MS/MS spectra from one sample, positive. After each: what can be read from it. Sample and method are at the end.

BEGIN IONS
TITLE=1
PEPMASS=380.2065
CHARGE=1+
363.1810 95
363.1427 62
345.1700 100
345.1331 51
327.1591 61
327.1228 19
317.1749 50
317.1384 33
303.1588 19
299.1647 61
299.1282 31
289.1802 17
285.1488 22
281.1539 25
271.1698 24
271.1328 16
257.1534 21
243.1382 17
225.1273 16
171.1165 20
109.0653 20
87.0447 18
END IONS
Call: Likely formula C20H26O6 ([M+NH4]+, ion C20H30NO6+). Elutes at 6.2 min.
Assigned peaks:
m/z 363.1810 C20H27O6+ (loss of NH3)
m/z 345.1700 C20H25O5+ (loss of H2O + NH3)
m/z 327.1591 C20H23O4+ (loss of 2 H2O + NH3)
m/z 317.1749 C19H25O4+ (loss of CH5NO2)
m/z 317.1384 C18H21O5+ (loss of C2H9NO)
m/z 303.1588 C18H23O4+ (loss of C2H7NO2)
m/z 299.1647 C19H23O3+ (loss of CH7NO3)
m/z 299.1282 C18H19O4+ (loss of C2H11NO2)
m/z 289.1802 C18H25O3+ (loss of C2H5NO3)
m/z 285.1488 C18H21O3+ (loss of C2H9NO3)
m/z 281.1539 C19H21O2+ (loss of CH9NO4)
m/z 271.1698 C18H23O2+
m/z 271.1328 C17H19O3+
m/z 257.1534 C17H21O2+
m/z 243.1382 C16H19O2+
m/z 171.1165 C13H15+
m/z 109.0653 C7H9O+
m/z 87.0447 C4H7O2+

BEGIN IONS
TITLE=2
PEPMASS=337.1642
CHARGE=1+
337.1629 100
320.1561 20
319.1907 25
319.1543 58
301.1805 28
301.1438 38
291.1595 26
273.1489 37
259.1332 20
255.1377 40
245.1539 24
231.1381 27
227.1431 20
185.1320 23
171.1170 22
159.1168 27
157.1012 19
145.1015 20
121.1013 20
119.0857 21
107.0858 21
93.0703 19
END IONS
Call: No confident match or formula. Elutes at 6.2 min.

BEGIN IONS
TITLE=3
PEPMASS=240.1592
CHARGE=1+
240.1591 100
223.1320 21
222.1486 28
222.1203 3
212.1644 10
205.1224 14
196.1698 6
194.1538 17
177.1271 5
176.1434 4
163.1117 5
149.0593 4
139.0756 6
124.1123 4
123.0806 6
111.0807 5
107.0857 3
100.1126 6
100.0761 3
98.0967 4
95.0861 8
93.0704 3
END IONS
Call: The ion is C13H22NO3+. Elutes at 6.3 min.
Assigned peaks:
m/z 240.1591 C13H22NO3+ precursor
m/z 222.1486 C13H20NO2+ (loss of H2O)
m/z 212.1644 C12H22NO2+ (loss of CO)
m/z 205.1224 C13H17O2+ (loss of H2O + NH3)
m/z 196.1698 C12H22NO+ (loss of CO2)
m/z 194.1538 C12H20NO+ (loss of CH2O2)
m/z 177.1271 C12H17O+ (loss of CH5NO2)
m/z 176.1434 C12H18N+ (loss of CH2O2 + H2O)
m/z 163.1117 C11H15O+ (loss of C2H7NO2)
m/z 139.0756 C8H11O2+
m/z 124.1123 C8H14N+
m/z 123.0806 C8H11O+
m/z 111.0807 C7H11O+
m/z 107.0857 C8H11+
m/z 100.1126 C6H14N+
m/z 100.0761 C5H10NO+
m/z 98.0967 C6H12N+
m/z 95.0861 C7H11+
m/z 93.0704 C7H9+

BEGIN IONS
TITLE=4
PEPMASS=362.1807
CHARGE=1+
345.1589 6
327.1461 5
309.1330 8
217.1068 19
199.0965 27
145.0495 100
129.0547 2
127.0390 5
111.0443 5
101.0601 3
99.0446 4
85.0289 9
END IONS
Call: Likely formula C16H24O8 ([M+NH4]+, ion C16H28NO8+). Elutes at 6.3 min.
Assigned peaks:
m/z 309.1330 C16H21O6+ (loss of 2 H2O + NH3)
m/z 217.1068 C10H17O5+
m/z 199.0965 C10H15O4+
m/z 145.0495 C6H9O4+
m/z 127.0390 C6H7O3+
m/z 111.0443 C6H7O2+
m/z 99.0446 C5H7O2+
m/z 85.0289 C4H5O2+

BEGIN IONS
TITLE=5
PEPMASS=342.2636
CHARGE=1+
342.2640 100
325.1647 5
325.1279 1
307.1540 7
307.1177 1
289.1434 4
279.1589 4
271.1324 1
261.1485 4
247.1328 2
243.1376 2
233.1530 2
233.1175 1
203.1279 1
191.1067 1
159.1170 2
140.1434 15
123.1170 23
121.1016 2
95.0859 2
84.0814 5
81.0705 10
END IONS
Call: The ion is C19H36NO4+. Class: Fatty Acyls. Elutes at 6.3 min.
Assigned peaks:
m/z 342.2640 C19H36NO4+ precursor
m/z 203.1279 C10H19O4+
m/z 159.1170 C12H15+
m/z 140.1434 C9H18N+
m/z 123.1170 C9H15+
m/z 121.1016 C9H13+
m/z 95.0859 C7H11+
m/z 84.0814 C5H10N+
m/z 81.0705 C6H9+

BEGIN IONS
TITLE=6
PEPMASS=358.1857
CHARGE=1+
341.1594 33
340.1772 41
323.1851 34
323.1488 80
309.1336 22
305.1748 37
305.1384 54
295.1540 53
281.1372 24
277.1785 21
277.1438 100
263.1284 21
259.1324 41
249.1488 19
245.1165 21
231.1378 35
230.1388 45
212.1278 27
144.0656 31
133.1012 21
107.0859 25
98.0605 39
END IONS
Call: The ion is C17H28NO7+. Elutes at 6.3 min.
Assigned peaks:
m/z 341.1594 C17H25O7+ (loss of NH3)
m/z 323.1488 C17H23O6+ (loss of H2O + NH3)
m/z 309.1336 C16H21O6+ (loss of CH7NO)
m/z 305.1384 C17H21O5+ (loss of 2 H2O + NH3)
m/z 295.1540 C16H23O5+ (loss of CH5NO2)
m/z 277.1438 C16H21O4+ (loss of CH7NO3)
m/z 263.1284 C15H19O4+ (loss of C2H9NO3)
m/z 259.1324 C16H19O3+ (loss of CH9NO4)
m/z 249.1488 C15H21O3+
m/z 231.1378 C15H19O2+
m/z 230.1388 C11H20NO4+
m/z 212.1278 C11H18NO3+
m/z 133.1012 C10H13+
m/z 107.0859 C8H11+

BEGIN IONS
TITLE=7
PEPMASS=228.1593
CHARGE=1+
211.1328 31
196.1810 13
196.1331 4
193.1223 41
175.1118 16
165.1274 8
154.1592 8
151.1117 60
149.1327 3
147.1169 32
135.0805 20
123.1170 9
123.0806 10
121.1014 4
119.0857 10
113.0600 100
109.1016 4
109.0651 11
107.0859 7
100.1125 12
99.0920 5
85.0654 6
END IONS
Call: The ion is C12H22NO3+. Elutes at 6.3 min.
Assigned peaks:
m/z 211.1328 C12H19O3+ (loss of NH3)
m/z 196.1331 C11H18NO2+ (loss of CH4O)
m/z 193.1223 C12H17O2+ (loss of H2O + NH3)
m/z 175.1118 C12H15O+ (loss of 2 H2O + NH3)
m/z 165.1274 C11H17O+ (loss of CH5NO2)
m/z 154.1592 C10H20N+ (loss of C2H2O3)
m/z 151.1117 C10H15O+ (loss of C2H7NO2)
m/z 147.1169 C11H15+ (loss of CH7NO3)
m/z 135.0805 C9H11O+ (loss of C3H11NO2)
m/z 123.1170 C9H15+
m/z 123.0806 C8H11O+
m/z 119.0857 C9H11+
m/z 113.0600 C6H9O2+
m/z 109.1016 C8H13+
m/z 109.0651 C7H9O+
m/z 107.0859 C8H11+
m/z 85.0654 C5H9O+

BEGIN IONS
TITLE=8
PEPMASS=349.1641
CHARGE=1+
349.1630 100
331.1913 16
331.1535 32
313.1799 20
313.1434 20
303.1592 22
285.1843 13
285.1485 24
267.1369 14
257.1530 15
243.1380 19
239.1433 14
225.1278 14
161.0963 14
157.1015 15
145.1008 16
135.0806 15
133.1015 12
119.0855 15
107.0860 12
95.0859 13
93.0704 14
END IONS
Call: The ion is C19H25O6+. Elutes at 6.3 min.
Assigned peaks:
m/z 349.1630 C19H25O6+ precursor
m/z 331.1535 C19H23O5+ (loss of H2O)
m/z 313.1434 C19H21O4+ (loss of 2 H2O)
m/z 303.1592 C18H23O4+ (loss of CH2O2)
m/z 285.1485 C18H21O3+ (loss of CH2O2 + H2O)
m/z 257.1530 C17H21O2+ (loss of C2H4O4)
m/z 243.1380 C16H19O2+
m/z 239.1433 C17H19O+
m/z 225.1278 C16H17O+
m/z 161.0963 C11H13O+
m/z 157.1015 C12H13+
m/z 145.1008 C11H13+
m/z 135.0806 C9H11O+
m/z 133.1015 C10H13+
m/z 119.0855 C9H11+
m/z 107.0860 C8H11+
m/z 95.0859 C7H11+
m/z 93.0704 C7H9+

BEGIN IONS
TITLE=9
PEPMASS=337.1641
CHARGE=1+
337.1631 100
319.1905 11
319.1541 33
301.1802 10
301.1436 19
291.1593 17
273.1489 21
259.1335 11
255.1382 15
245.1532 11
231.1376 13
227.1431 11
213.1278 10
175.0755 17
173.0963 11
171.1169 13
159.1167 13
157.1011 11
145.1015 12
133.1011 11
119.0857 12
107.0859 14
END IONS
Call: The ion is C18H25O6+. Elutes at 6.4 min.
Assigned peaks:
m/z 337.1631 C18H25O6+ precursor
m/z 319.1541 C18H23O5+ (loss of H2O)
m/z 301.1436 C18H21O4+ (loss of 2 H2O)
m/z 291.1593 C17H23O4+ (loss of CH2O2)
m/z 273.1489 C17H21O3+ (loss of CH2O2 + H2O)
m/z 259.1335 C16H19O3+ (loss of C2H6O3)
m/z 255.1382 C17H19O2+ (loss of CH6O4)
m/z 245.1532 C16H21O2+ (loss of C2H4O4)
m/z 231.1376 C15H19O2+
m/z 227.1431 C16H19O+
m/z 213.1278 C15H17O+
m/z 175.0755 C11H11O2+
m/z 173.0963 C12H13O+
m/z 171.1169 C13H15+
m/z 159.1167 C12H15+
m/z 157.1011 C12H13+
m/z 145.1015 C11H13+
m/z 133.1011 C10H13+
m/z 119.0857 C9H11+
m/z 107.0859 C8H11+

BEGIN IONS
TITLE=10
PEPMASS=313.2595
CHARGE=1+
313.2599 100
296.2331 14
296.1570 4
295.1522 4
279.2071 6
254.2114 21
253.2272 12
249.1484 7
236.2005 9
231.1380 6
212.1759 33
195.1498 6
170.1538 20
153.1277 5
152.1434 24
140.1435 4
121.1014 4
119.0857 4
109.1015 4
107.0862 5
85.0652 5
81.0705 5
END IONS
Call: Likely formula C16H32N4O2 ([M+H]+, ion C16H33N4O2+). Elutes at 6.4 min.
Assigned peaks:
m/z 313.2599 C16H33N4O2+ precursor
m/z 296.2331 C16H30N3O2+ (loss of NH3)
m/z 254.2114 C15H28NO2+ (loss of CH5N3)
m/z 253.2272 C15H29N2O+ (loss of CH4N2O)
m/z 236.2005 C15H26NO+ (loss of CH7N3O)
m/z 212.1759 C11H22N3O+
m/z 195.1498 C11H19N2O+
m/z 170.1538 C10H20NO+
m/z 153.1277 C10H17O+
m/z 152.1434 C10H18N+
m/z 140.1435 C9H18N+
m/z 121.1014 C9H13+
m/z 119.0857 C9H11+
m/z 109.1015 C8H13+
m/z 107.0862 C8H11+
m/z 85.0652 C5H9O+
m/z 81.0705 C6H9+

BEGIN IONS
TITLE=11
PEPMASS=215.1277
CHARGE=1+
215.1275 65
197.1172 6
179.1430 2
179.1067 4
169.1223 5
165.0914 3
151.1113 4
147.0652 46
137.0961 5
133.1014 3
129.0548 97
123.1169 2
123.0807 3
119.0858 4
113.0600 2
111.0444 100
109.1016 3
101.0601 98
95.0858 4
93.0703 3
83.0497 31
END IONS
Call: The ion is C11H19O4+. Elutes at 6.4 min.
Assigned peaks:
m/z 215.1275 C11H19O4+ precursor
m/z 197.1172 C11H17O3+ (loss of H2O)
m/z 179.1067 C11H15O2+ (loss of 2 H2O)
m/z 169.1223 C10H17O2+ (loss of CH2O2)
m/z 147.0652 C6H11O4+ (loss of C5H8)
m/z 137.0961 C9H13O+ (loss of C2H6O3)
m/z 129.0548 C6H9O3+ (loss of C5H10O)
m/z 119.0858 C9H11+ (loss of C2H8O4)
m/z 111.0444 C6H7O2+
m/z 101.0601 C5H9O2+
m/z 83.0497 C5H7O+

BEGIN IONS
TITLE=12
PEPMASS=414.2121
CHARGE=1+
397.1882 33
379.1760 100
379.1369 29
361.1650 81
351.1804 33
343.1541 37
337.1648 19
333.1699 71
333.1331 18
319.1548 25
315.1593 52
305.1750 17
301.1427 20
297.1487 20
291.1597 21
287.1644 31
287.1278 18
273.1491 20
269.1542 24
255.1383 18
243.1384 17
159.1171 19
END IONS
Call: Likely formula C20H28O8 ([M+NH4]+, ion C20H32NO8+). Elutes at 6.4 min.
Assigned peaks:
m/z 379.1760 C20H27O7+ (loss of H2O + NH3)
m/z 361.1650 C20H25O6+ (loss of 2 H2O + NH3)
m/z 351.1804 C19H27O6+ (loss of CH5NO2)
m/z 343.1541 C20H23O5+ (loss of H9NO3)
m/z 337.1648 C18H25O6+ (loss of C2H7NO2)
m/z 333.1699 C19H25O5+ (loss of CH7NO3)
m/z 333.1331 C18H21O6+ (loss of C2H11NO2)
m/z 319.1548 C18H23O5+ (loss of C2H9NO3)
m/z 315.1593 C19H23O4+ (loss of CH9NO4)
m/z 305.1750 C18H25O4+
m/z 297.1487 C19H21O3+
m/z 291.1597 C17H23O4+
m/z 287.1644 C18H23O3+
m/z 287.1278 C17H19O4+
m/z 273.1491 C17H21O3+
m/z 269.1542 C18H21O2+
m/z 255.1383 C17H19O2+
m/z 159.1171 C12H15+

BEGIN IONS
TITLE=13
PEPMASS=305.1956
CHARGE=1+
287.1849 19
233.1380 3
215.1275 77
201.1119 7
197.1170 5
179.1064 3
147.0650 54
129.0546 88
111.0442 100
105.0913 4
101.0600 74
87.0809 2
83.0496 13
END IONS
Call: Likely formula C15H28O6 ([M+H]+, ion C15H29O6+). Elutes at 6.4 min.
Candidates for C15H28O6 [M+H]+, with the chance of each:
CC(C)(CO)COC(=O)CCCCC(=O)OCCCCO (in silico) 9%
O=C(CCCCC(=O)OCCCCCO)OCCCCO (in silico) 6%
other 85%
Assigned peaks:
m/z 287.1849 C15H27O5+ (loss of H2O)
m/z 215.1275 C11H19O4+ (loss of C4H10O2)
m/z 201.1119 C10H17O4+
m/z 147.0650 C6H11O4+
m/z 129.0546 C6H9O3+
m/z 111.0442 C6H7O2+
m/z 101.0600 C5H9O2+
m/z 83.0496 C5H7O+

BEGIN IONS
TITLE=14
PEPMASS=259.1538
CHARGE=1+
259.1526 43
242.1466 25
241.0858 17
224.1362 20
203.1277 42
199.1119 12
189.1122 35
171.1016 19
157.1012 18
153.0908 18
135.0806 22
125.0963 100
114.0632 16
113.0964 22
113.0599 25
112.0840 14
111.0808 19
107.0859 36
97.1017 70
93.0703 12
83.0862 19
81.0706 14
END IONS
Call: The ion is C13H23O5+. Elutes at 6.4 min.
Assigned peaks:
m/z 259.1526 C13H23O5+ precursor
m/z 203.1277 C10H19O4+ (loss of C3H4O)
m/z 189.1122 C9H17O4+ (loss of C4H6O)
m/z 171.1016 C9H15O3+ (loss of C4H8O2)
m/z 157.1012 C12H13+
m/z 153.0908 C9H13O2+
m/z 135.0806 C9H11O+
m/z 125.0963 C8H13O+
m/z 113.0964 C7H13O+
m/z 113.0599 C6H9O2+
m/z 111.0808 C7H11O+
m/z 107.0859 C8H11+
m/z 97.1017 C7H13+
m/z 93.0703 C7H9+
m/z 83.0862 C6H11+
m/z 81.0706 C6H9+

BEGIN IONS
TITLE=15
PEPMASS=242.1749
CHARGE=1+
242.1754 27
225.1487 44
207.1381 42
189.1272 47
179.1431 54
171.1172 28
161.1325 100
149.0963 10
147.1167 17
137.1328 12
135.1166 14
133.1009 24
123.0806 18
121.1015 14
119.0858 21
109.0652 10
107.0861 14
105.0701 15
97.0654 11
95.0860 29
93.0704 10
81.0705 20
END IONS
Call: The ion is C13H24NO3+. Elutes at 6.4 min.
Assigned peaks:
m/z 242.1754 C13H24NO3+ precursor
m/z 225.1487 C13H21O3+ (loss of NH3)
m/z 207.1381 C13H19O2+ (loss of H2O + NH3)
m/z 189.1272 C13H17O+ (loss of 2 H2O + NH3)
m/z 179.1431 C12H19O+ (loss of CH5NO2)
m/z 171.1172 C13H15+ (loss of H9NO3)
m/z 161.1325 C12H17+ (loss of CH7NO3)
m/z 149.0963 C10H13O+ (loss of C3H11NO2)
m/z 147.1167 C11H15+ (loss of C2H9NO3)
m/z 137.1328 C10H17+
m/z 135.1166 C10H15+
m/z 133.1009 C10H13+
m/z 123.0806 C8H11O+
m/z 121.1015 C9H13+
m/z 119.0858 C9H11+
m/z 109.0652 C7H9O+
m/z 107.0861 C8H11+
m/z 105.0701 C8H9+
m/z 97.0654 C6H9O+
m/z 95.0860 C7H11+
m/z 93.0704 C7H9+
m/z 81.0705 C6H9+

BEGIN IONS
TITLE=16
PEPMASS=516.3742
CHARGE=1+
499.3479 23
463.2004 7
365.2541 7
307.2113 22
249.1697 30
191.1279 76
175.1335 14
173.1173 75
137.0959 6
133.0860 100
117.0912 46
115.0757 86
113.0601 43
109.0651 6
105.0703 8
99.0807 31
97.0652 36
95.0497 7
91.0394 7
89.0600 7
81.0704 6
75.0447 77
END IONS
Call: Likely formula C24H50O10 ([M+NH4]+, ion C24H54NO10+). Elutes at 6.5 min.
Assigned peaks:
m/z 499.3479 C24H51O10+ (loss of NH3)
m/z 249.1697 C12H25O5+
m/z 191.1279 C9H19O4+
m/z 175.1335 C9H19O3+
m/z 173.1173 C9H17O3+
m/z 137.0959 C9H13O+
m/z 133.0860 C6H13O3+
m/z 117.0912 C6H13O2+
m/z 115.0757 C6H11O2+
m/z 113.0601 C6H9O2+
m/z 109.0651 C7H9O+
m/z 105.0703 C8H9+
m/z 99.0807 C6H11O+
m/z 97.0652 C6H9O+
m/z 95.0497 C6H7O+
m/z 91.0394 C3H7O3+
m/z 89.0600 C4H9O2+
m/z 81.0704 C6H9+
m/z 75.0447 C3H7O2+

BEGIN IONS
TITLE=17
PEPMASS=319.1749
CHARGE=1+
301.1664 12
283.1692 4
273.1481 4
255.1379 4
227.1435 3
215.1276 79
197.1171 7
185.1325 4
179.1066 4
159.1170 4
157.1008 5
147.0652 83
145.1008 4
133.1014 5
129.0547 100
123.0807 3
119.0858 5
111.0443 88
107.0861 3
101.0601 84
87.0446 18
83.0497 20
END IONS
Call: Likely formula C15H26O7 ([M+H]+, ion C15H27O7+). Elutes at 6.5 min.
Assigned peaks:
m/z 215.1276 C11H19O4+
m/z 197.1171 C11H17O3+
m/z 157.1008 C12H13+
m/z 147.0652 C6H11O4+
m/z 133.1014 C10H13+
m/z 129.0547 C6H9O3+
m/z 119.0858 C9H11+
m/z 111.0443 C6H7O2+
m/z 101.0601 C5H9O2+
m/z 87.0446 C4H7O2+
m/z 83.0497 C5H7O+

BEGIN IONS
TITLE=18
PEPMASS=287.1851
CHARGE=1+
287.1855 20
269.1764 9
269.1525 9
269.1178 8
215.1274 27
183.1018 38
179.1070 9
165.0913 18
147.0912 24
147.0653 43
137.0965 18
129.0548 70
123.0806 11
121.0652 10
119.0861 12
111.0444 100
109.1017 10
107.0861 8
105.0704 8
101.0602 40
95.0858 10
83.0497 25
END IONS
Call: The ion is C15H27O5+. Elutes at 6.5 min.
Assigned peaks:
m/z 287.1855 C15H27O5+ precursor
m/z 215.1274 C11H19O4+ (loss of C4H8O)
m/z 183.1018 C10H15O3+
m/z 147.0653 C6H11O4+
m/z 137.0965 C9H13O+
m/z 129.0548 C6H9O3+
m/z 123.0806 C8H11O+
m/z 121.0652 C8H9O+
m/z 119.0861 C9H11+
m/z 111.0444 C6H7O2+
m/z 109.1017 C8H13+
m/z 107.0861 C8H11+
m/z 105.0704 C8H9+
m/z 101.0602 C5H9O2+
m/z 95.0858 C7H11+
m/z 83.0497 C5H7O+

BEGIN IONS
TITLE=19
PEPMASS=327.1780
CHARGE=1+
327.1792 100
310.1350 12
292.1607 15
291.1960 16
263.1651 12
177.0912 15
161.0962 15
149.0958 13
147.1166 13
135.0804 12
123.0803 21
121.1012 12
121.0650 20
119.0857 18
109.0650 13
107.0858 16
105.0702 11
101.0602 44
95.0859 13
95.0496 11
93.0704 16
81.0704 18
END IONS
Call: Likely formula C15H28O6 ([M+Na]+, ion C15H28NaO6+). Class: Fatty Acyls. Another ion of the same compound would help confirm this. Elutes at 6.5 min.
Assigned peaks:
m/z 327.1792 C15H28NaO6+ precursor
m/z 177.0912 C11H13O2+
m/z 161.0962 C11H13O+
m/z 149.0958 C10H13O+
m/z 147.1166 C11H15+
m/z 135.0804 C9H11O+
m/z 123.0803 C8H11O+
m/z 121.1012 C9H13+
m/z 121.0650 C8H9O+
m/z 119.0857 C9H11+
m/z 109.0650 C7H9O+
m/z 107.0858 C8H11+
m/z 105.0702 C8H9+
m/z 101.0602 C5H9O2+
m/z 95.0859 C7H11+
m/z 95.0496 C6H7O+
m/z 93.0704 C7H9+
m/z 81.0704 C6H9+

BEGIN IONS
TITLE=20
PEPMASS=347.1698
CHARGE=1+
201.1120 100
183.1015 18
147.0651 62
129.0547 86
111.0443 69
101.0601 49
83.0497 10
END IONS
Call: Likely formula C16H26O8 ([M+H]+, ion C16H27O8+). Elutes at 6.6 min.
Candidates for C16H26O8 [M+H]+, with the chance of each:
6-[4-(5-carboxypentanoyloxy)butoxy]-6-oxohexanoic acid, O=C(O)CCCCC(=O)OCCCCOC(=O)CCCCC(=O)O 46%
6-[3-(5-carboxypentanoyloxy)butoxy]-6-oxohexanoic acid, CC(CCOC(=O)CCCCC(=O)O)OC(=O)CCCCC(=O)O 15%
CC(COC(=O)CCCCC(=O)O)COC(=O)CCCCC(=O)O 5%
other 34%
Assigned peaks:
m/z 201.1120 C10H17O4+
m/z 183.1015 C10H15O3+
m/z 147.0651 C6H11O4+
m/z 129.0547 C6H9O3+
m/z 111.0443 C6H7O2+
m/z 101.0601 C5H9O2+
m/z 83.0497 C5H7O+

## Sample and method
Source given for the study: environmental samples
Acquired on: Q Exactive
Study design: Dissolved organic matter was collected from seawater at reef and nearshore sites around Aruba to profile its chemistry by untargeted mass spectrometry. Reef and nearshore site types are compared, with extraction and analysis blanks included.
Depth (m): 10
Method: C18 reverse phase, Q Exactive
Setting: reef
Extract: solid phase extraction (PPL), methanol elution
Material: seawater dissolved organic matter
Project: DOM samples from Aruba 2019
Keywords: dissolved organic matter
